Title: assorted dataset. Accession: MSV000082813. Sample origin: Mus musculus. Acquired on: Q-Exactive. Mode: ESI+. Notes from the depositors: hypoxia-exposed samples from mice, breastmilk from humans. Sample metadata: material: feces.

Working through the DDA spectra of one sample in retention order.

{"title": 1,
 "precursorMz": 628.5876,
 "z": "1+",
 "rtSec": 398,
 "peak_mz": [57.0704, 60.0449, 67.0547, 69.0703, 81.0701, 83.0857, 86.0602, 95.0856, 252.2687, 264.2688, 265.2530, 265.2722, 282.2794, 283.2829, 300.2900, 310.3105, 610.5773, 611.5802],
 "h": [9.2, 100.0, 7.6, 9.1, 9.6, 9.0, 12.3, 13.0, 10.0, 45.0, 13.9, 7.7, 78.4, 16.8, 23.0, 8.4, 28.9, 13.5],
 "ann": ["C4H9+", "C2H6NO+", "C5H7+", "C5H9+", "C6H9+", "C6H11+", "C4H8NO+", "C7H11+", "C17H34N+", "C18H34N+", "C18H33O+", "", "C18H36NO+", "", "C18H38NO2+", "C20H40NO+", "C38H76NO4+ (loss of H2O)", ""]}
Composition C38H78NO5+; not identified further. Class: Sphingolipids.

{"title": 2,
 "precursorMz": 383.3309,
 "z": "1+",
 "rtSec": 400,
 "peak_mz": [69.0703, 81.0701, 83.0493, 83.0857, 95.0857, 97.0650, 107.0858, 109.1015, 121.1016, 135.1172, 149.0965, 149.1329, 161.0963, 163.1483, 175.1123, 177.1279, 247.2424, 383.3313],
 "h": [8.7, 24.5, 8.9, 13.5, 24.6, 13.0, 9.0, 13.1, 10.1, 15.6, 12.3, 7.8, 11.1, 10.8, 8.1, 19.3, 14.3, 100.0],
 "ann": ["", "C6H9+", "", "C6H11+", "C7H11+", "C6H9O+", "C8H11+", "C8H13+", "C9H13+", "C10H15+", "C10H13O+", "C11H17+", "C11H13O+", "C12H19+", "C12H15O+", "", "C18H31+", "C27H43O+ precursor"]}
[M+H]+ of C27H42O; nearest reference C1C(=O)CCC2(C)C1=CC=C1C2CCC2(C)C1CCC2C(C)CCCC(C)C, or a close isomer. The spectrum does not separate it from Cholest-4,6-Dien-3-One (CC(C)CCCC(C)C1CCC2C3C=CC4=CC(=O)CCC4(C)C3CCC12C).

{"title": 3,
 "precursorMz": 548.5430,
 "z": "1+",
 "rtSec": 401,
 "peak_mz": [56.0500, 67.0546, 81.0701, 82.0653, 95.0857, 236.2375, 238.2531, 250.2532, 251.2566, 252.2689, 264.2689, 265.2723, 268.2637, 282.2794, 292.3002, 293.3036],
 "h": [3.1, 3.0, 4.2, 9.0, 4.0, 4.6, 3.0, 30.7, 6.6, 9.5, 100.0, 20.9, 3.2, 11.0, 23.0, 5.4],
 "ann": ["", "", "C6H9+", "C5H8N+", "", "C16H30N+", "", "C17H32N+", "", "C17H34N+", "C18H34N+", "", "", "C18H36NO+", "C20H38N+", ""]}
Fragments are those of a ceramide. Mass fits Cer 36:1;O2, C36H71NO3, as [M+H-H2O]+.

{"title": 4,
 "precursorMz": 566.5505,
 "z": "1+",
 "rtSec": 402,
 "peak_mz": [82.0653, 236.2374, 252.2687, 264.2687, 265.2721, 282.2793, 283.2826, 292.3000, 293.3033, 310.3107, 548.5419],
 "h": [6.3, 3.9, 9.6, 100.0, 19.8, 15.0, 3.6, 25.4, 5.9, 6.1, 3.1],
 "ann": ["C5H8N+", "", "C17H34N+", "C18H34N+", "", "C18H36NO+", "", "C20H38N+", "", "C20H40NO+", ""]}
Cer 18:1;O2/18:0, C36H71NO3, [M+H]+; ceramide by its class-specific fragments. Double-bond positions are not determined.

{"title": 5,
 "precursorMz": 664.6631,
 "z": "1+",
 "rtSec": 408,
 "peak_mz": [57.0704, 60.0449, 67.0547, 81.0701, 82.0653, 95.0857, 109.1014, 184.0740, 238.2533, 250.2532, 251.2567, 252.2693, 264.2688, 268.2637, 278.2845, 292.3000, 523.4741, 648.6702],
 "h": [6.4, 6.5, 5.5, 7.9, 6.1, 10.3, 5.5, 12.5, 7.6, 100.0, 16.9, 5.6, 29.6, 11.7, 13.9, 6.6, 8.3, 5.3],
 "ann": ["C4H9+", "C2H6NO+", "C5H7+", "C6H9+", "C5H8N+", "C7H11+", "C8H13+", "", "C16H32N+", "C17H32N+", "", "C17H34N+", "C18H34N+", "C17H34NO+", "C19H36N+", "C20H38N+", "", ""]}
Likely formula C43H85NO3 ([M+H]+, ion C43H86NO3+).

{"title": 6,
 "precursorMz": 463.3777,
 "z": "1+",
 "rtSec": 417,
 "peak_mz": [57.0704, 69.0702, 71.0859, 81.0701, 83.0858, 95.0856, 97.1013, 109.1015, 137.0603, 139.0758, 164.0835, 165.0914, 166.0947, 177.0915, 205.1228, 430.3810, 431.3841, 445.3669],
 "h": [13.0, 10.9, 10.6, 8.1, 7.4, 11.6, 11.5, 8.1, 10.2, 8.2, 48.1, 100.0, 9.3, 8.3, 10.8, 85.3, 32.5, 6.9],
 "ann": ["C4H9+", "C5H9+", "C5H11+", "C6H9+", "C6H11+", "C7H11+", "C7H13+", "C8H13+", "C8H9O2+", "C8H11O2+", "C10H12O2+•", "C10H13O2+", "", "C11H13O2+", "C13H17O2+", "", "", ""]}
Best ion formula, uncertain: C29H51O4+. This ion alone may not settle the call.

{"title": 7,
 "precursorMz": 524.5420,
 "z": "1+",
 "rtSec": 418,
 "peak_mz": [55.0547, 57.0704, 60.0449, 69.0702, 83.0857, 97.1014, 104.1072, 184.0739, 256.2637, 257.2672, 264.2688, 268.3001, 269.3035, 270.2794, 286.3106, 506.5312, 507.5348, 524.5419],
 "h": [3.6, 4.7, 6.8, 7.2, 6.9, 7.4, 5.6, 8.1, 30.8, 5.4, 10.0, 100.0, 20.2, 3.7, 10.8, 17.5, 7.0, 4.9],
 "ann": ["", "C4H9+", "C2H6NO+", "C5H9+", "C6H11+", "C7H13+", "C5H14NO+", "", "C16H34NO+", "", "C18H34N+", "C18H38N+", "", "", "C18H40NO+", "C34H68NO+ (loss of H2O)", "", "C34H70NO2+ precursor"]}
Likely formula C34H69NO2 ([M+H]+, ion C34H70NO2+).
Structure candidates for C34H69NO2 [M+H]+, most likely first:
N-[(2S,3R)-3-hydroxyoctadecan-2-yl]hexadecanamide, CCCCCCCCCCCCCCCC(=O)NC(C)C(O)CCCCCCCCCCCCCCC 28%
none of these 72%

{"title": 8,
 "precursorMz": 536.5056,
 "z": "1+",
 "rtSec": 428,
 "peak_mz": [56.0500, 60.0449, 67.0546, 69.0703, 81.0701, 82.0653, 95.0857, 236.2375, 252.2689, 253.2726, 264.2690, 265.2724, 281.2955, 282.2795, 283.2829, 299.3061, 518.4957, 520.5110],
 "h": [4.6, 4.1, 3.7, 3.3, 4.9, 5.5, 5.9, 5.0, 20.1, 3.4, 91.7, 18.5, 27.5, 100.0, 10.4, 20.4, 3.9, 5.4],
 "ann": ["C3H6N+", "C2H6NO+", "", "", "C6H9+", "C5H8N+", "C7H11+", "C16H30N+", "C17H34N+", "", "C18H34N+", "", "", "C18H36NO+", "", "", "", ""]}
Cer 18:1;O2/16:1, C34H65NO3, [M+H]+; ceramide by its class-specific fragments.
